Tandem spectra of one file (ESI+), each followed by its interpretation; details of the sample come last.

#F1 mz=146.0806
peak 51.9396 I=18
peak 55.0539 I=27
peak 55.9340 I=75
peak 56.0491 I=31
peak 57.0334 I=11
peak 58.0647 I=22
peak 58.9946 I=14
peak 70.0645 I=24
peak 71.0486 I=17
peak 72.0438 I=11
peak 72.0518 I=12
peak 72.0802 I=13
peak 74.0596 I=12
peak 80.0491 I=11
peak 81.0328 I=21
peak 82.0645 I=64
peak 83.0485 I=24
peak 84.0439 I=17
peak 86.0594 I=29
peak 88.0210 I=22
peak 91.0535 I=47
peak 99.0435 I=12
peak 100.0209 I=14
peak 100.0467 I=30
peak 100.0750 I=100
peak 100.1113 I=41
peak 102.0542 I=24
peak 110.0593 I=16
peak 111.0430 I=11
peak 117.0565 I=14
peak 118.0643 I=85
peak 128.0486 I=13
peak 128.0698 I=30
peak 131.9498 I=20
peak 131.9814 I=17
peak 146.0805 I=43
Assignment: Composition C6H12NO3+; not identified further. Another ion of the same compound would help confirm this. RT = 18.1 min

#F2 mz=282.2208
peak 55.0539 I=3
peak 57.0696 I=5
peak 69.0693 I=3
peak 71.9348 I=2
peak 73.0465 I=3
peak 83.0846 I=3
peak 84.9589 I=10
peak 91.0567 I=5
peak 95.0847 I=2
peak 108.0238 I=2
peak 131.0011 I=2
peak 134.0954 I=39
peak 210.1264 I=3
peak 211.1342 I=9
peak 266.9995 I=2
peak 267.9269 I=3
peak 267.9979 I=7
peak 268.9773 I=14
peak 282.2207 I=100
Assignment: Peaks explained: 210.1264 C15H16N+, 134.0954 C9H12N+, 83.0846 C6H11+, 69.0693 C5H9+, 57.0696 C4H9+, 55.0539 C4H7+. Composition C20H28N+; not identified further. RT = 18.2 min.
Possible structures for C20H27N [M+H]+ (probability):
N-phenyl-4-(2,4,4-trimethylpentan-2-yl)aniline, CC(C)(C)CC(C)(C)c1ccc(Nc2ccccc2)cc1 0.11
DBDPA, CC(C)(C)c1ccc(Nc2ccc(C(C)(C)C)cc2)cc1 0.04
none of these 0.85

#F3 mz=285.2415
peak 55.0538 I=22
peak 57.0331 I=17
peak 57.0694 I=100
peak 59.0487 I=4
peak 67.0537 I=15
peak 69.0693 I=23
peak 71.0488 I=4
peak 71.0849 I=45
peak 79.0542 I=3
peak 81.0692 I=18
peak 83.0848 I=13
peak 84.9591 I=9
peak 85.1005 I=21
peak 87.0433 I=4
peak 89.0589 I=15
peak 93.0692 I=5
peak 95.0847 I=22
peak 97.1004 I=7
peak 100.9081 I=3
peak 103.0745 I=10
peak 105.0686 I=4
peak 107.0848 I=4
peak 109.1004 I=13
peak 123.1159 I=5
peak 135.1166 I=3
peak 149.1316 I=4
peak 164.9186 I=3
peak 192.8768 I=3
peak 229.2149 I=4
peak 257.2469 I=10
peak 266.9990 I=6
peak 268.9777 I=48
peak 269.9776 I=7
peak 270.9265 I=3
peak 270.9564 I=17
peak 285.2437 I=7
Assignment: Peaks explained: 71.0849 C5H11+, 69.0693 C5H9+, 57.0694 C4H9+. Composition C17H33O3+; not identified further. RT = 18.2 min

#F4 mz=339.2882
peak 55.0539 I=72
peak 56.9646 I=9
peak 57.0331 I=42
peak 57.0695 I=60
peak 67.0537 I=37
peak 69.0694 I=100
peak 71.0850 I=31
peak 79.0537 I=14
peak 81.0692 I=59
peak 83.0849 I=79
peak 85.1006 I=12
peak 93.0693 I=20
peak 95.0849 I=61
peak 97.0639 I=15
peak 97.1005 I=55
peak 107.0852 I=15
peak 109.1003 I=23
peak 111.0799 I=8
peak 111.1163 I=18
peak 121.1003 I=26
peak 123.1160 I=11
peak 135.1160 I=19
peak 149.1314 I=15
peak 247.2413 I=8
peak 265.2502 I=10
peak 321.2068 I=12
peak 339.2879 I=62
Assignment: Peaks explained: 95.0849 C7H11+, 83.0849 C6H11+, 81.0692 C6H9+, 69.0694 C5H9+, 57.0695 C4H9+, 55.0539 C4H7+. C21H39O3+; most likely C21H40O4 as [M+H-H2O]+. No structure assigned. Likely class: Glycerolipids. RT = 18.2 min

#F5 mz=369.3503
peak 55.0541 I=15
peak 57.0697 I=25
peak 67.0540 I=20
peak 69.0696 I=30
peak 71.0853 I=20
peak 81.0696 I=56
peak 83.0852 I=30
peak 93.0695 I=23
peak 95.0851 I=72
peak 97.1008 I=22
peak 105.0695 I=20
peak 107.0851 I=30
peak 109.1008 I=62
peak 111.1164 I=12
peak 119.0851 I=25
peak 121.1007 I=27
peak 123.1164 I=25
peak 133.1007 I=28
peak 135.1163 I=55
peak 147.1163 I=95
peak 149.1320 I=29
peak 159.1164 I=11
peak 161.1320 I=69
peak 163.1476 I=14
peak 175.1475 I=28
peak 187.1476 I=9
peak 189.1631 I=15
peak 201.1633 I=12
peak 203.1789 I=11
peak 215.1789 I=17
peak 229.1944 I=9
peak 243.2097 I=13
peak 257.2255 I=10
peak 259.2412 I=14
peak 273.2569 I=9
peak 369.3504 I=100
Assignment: Assigned ions: 161.1320 C12H17+, 147.1163 C11H15+, 109.1008 C8H13+, 95.0851 C7H11+. Composition C27H45+; not identified further. Likely class: Steroids and steroid derivatives. RT = 18.1 min.
Possible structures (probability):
Cholestan-3-One, CC(C)CCCC(C)C1CCC2C3CCC4CC(=O)CCC4(C)C3CCC12C as [M+H-H2O]+ 0.18
5-beta-cholestan-3-beta,6-beta-diol, CC(C)CCCC(C)C1CCC2C3CC(O)C4CC(O)CCC4(C)C3CCC12C as [M+H-2H2O]+ 0.07
5beta-cholestane-3alpha,7alpha-diol, CC(C)CCCC(C)C1CCC2C3C(O)CC4CC(O)CCC4(C)C3CCC12C as [M+H-2H2O]+ 0.06
5alpha-Hydroxycholesterol, CC(C)CCCC(C)C1CCC2C3CCC4(O)CC(O)CCC4(C)C3CCC12C as [M+H-2H2O]+ 0.06
CC(C)CCCC(C)C1CCC2C3CCC4CC(O)CC(O)C4(C)C3CCC12C as [M+H-2H2O]+ 0.05
none of these 0.58

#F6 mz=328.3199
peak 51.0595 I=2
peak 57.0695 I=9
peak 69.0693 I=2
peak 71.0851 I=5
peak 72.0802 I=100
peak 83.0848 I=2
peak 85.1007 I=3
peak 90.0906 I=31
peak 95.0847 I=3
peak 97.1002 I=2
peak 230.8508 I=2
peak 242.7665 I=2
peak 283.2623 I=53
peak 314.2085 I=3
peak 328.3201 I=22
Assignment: Fragments: 90.0906 C4H12NO+, 72.0802 C4H10N+, 57.0695 C4H9+. C20H42NO2+; most likely C20H41NO2 as [M+H]+. No structure assigned. Likely class: Fatty Acyls. RT = 18.2 min.
Possible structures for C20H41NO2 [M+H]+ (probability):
2-(dimethylamino)ethyl hexadecanoate, CCCCCCCCCCCCCCCC(=O)OCCN(C)C 0.16
1-(dimethylamino)ethyl hexadecanoate, CCCCCCCCCCCCCCCC(=O)OC(C)N(C)C 0.09
none of these 0.75

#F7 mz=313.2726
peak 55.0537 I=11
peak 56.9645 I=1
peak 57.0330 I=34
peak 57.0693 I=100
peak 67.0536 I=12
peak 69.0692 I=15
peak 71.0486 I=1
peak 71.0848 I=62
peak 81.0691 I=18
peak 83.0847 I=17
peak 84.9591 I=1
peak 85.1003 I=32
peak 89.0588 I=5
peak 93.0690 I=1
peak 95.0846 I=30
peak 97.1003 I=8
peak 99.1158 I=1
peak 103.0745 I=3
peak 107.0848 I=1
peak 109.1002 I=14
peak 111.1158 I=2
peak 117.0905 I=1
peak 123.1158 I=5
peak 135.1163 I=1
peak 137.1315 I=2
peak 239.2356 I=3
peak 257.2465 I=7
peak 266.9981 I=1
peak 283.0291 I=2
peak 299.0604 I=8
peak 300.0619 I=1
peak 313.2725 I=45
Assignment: Fragment formulas: 85.1003 C6H13+, 71.0848 C5H11+, 57.0693 C4H9+, 57.0330 C3H5O+. Lipid MG 16:0 (C19H38O4, [M+H-H2O]+); chains and positions are not fixed. RT = 18.1 min

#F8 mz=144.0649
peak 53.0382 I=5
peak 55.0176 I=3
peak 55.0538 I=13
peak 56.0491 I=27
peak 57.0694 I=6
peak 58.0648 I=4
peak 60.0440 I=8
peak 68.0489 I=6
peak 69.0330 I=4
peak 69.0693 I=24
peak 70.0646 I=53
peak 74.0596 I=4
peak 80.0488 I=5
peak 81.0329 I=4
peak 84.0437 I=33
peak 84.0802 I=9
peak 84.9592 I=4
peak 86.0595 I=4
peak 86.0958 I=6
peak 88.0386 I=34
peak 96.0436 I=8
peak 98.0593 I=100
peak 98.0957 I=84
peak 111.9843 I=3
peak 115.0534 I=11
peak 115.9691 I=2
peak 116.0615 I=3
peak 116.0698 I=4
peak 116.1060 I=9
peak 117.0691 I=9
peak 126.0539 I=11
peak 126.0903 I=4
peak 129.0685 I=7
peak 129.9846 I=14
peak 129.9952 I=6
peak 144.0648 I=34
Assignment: Fragments: 98.0593 C5H8NO+, 88.0386 C3H6NO2+, 70.0646 C4H8N+. Composition C6H10NO3+; not identified further. RT = 18.2 min

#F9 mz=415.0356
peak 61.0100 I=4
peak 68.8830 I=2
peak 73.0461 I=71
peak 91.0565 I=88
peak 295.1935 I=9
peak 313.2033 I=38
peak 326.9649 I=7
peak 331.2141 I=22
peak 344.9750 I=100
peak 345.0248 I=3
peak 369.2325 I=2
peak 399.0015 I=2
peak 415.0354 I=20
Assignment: No confident match or formula. RT = 18.1 min

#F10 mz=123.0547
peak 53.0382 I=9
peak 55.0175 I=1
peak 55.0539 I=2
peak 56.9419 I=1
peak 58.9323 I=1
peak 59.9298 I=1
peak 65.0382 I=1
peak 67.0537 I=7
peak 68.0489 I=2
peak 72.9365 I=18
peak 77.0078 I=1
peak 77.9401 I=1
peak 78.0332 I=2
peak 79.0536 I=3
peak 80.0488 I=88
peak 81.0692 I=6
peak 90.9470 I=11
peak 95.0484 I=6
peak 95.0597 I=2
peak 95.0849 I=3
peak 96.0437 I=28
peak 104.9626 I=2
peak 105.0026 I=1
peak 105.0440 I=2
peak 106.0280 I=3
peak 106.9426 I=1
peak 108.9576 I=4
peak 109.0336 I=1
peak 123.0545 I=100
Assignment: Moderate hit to Nicotinamide, c1ccncc1C(N)=O; C6H6N2O as [M+H]+. The formula is firmer than the structure. Could also be Isonicotinamide (NC(=O)c1ccncc1). Class: Organoheterocyclic compounds / Pyridines and derivatives. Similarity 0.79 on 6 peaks. RT = 18.2 min

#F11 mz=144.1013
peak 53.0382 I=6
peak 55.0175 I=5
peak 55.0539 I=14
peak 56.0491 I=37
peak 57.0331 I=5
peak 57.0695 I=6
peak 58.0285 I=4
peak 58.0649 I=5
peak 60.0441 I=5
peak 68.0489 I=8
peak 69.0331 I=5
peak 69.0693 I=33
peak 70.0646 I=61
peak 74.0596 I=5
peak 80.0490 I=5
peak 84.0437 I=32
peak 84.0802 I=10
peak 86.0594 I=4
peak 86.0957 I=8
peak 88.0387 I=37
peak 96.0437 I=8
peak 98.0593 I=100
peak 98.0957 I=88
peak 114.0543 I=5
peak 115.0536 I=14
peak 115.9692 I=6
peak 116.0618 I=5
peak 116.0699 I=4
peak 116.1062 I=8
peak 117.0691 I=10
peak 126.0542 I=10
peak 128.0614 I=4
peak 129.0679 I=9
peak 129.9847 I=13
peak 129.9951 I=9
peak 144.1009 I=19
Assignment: Fragment formulas: 98.0957 C6H12N+, 98.0593 C5H8NO+, 88.0387 C3H6NO2+, 70.0646 C4H8N+, 69.0693 C5H9+, 56.0491 C3H6N+. Composition C7H14NO2+; not identified further. Possibly formed in the source. RT = 18.1 min

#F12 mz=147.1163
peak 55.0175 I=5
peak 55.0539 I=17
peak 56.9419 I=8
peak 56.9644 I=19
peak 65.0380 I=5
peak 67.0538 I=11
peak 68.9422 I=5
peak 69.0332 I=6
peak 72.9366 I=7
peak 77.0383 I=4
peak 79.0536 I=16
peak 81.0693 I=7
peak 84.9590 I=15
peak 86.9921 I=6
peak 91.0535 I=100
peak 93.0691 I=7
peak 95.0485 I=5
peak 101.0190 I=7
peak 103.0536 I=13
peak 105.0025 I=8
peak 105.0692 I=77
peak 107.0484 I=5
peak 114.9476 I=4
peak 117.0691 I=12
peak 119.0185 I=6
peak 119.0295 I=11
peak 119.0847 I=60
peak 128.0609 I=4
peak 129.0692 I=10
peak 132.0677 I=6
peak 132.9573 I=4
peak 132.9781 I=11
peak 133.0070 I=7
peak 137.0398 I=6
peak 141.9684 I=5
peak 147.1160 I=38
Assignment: Peaks explained: 119.0847 C9H11+, 105.0692 C8H9+, 91.0535 C7H7+, 55.0539 C4H7+. Composition C11H15+; not identified further. RT = 18.1 min

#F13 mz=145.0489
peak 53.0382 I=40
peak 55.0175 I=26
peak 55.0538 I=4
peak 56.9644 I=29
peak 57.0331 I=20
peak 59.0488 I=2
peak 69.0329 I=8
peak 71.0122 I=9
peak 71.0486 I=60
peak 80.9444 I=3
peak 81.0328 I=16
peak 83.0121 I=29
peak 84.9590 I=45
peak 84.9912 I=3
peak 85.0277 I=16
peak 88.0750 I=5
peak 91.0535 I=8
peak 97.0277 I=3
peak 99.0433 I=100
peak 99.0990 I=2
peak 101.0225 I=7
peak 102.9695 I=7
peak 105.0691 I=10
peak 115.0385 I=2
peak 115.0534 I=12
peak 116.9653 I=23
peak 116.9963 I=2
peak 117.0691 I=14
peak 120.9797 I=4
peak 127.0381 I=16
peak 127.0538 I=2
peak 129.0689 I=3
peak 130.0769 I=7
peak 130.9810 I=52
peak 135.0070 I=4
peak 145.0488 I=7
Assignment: Peaks explained: 99.0433 C5H7O2+, 71.0486 C4H7O+. Composition C6H9O4+; not identified further. RT = 18.1 min

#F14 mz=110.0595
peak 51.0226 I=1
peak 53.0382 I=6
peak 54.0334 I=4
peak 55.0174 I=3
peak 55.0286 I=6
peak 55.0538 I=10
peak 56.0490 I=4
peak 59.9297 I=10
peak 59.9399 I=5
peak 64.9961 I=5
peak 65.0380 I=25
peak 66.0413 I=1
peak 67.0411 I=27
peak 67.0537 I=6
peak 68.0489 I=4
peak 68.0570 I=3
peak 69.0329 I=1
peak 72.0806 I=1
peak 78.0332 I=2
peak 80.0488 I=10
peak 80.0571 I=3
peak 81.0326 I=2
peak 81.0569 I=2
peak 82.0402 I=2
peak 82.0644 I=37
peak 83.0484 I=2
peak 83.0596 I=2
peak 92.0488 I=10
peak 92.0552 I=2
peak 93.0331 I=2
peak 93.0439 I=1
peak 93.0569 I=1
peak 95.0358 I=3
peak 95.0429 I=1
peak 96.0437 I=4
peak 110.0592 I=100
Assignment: Peaks explained: 92.0488 C6H6N+, 82.0644 C5H8N+, 65.0380 C5H5+, 55.0538 C4H7+. Composition C6H8NO+; not identified further. RT = 18.1 min

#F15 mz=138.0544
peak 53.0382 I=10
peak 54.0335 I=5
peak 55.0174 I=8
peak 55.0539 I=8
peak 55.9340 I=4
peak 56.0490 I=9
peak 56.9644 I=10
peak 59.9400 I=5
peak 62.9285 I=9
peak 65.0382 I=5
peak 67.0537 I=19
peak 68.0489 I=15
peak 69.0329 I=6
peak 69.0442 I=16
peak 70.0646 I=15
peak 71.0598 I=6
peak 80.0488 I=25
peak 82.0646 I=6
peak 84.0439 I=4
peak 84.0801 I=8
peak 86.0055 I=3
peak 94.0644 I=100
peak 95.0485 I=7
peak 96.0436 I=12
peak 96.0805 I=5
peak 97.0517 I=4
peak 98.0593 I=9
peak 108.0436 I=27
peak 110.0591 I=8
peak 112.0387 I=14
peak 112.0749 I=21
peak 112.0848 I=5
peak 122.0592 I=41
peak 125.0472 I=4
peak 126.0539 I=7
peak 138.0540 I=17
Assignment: Fragments: 112.0387 C5H6NO2+, 108.0436 C6H6NO+, 94.0644 C6H8N+, 80.0488 C5H6N+, 68.0489 C4H6N+, 67.0537 C5H7+. Composition C7H8NO2+; not identified further. RT = 18.2 min

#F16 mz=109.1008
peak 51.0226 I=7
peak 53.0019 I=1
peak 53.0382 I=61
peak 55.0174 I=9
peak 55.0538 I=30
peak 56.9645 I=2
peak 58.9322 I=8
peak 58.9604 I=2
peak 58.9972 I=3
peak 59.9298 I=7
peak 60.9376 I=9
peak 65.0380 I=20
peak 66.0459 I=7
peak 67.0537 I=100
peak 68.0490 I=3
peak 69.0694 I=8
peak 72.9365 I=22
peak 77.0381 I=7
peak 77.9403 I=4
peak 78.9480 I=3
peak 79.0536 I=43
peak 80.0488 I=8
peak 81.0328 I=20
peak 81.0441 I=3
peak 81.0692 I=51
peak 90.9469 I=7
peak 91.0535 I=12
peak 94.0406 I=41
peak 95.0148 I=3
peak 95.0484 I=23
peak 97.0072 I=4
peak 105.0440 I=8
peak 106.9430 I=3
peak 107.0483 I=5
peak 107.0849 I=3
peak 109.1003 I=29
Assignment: Composition C8H13+; not identified further. RT = 18.1 min

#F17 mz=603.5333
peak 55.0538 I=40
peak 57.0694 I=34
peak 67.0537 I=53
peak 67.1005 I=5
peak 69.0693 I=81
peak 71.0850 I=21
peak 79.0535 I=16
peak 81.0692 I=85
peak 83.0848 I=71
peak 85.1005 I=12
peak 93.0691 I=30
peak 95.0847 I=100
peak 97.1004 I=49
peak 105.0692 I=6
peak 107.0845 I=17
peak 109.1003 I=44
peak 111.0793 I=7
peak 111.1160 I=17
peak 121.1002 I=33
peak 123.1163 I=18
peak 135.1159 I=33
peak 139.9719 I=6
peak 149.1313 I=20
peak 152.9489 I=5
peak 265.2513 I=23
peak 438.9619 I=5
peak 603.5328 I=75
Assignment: Assigned ions: 95.0847 C7H11+, 83.0848 C6H11+, 81.0692 C6H9+, 69.0693 C5H9+. C39H71O4+; most likely C39H72O5 as [M+H-H2O]+. No structure assigned. Likely class: Glycerolipids. RT = 18.1 min

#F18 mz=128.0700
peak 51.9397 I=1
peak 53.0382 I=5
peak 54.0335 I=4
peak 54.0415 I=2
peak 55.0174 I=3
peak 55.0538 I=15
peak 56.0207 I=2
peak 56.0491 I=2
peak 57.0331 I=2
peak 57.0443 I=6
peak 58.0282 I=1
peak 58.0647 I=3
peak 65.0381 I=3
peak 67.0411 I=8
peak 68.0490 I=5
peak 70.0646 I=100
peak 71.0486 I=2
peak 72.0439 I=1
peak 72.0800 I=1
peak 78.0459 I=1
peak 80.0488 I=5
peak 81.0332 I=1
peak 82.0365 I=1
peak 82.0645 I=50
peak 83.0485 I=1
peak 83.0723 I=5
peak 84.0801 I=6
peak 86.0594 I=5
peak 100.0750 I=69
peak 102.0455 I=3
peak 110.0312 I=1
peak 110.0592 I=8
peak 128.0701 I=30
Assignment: Peaks explained: 100.0750 C5H10NO+, 82.0645 C5H8N+, 70.0646 C4H8N+. Composition C6H10NO2+; not identified further. RT = 18.1 min

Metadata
Organism: Homo sapiens
Mass spectrometer: Orbitrap Fusion Lumos
Preparation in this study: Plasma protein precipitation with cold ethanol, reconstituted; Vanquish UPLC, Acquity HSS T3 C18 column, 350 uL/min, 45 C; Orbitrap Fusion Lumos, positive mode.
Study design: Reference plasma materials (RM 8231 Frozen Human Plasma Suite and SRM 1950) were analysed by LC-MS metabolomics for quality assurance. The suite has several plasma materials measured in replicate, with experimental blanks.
Material: plasma (NIST SRM 1950)
Method: C18 HSS T3, positive mode
Extract: cold ethanol protein precipitation
Study: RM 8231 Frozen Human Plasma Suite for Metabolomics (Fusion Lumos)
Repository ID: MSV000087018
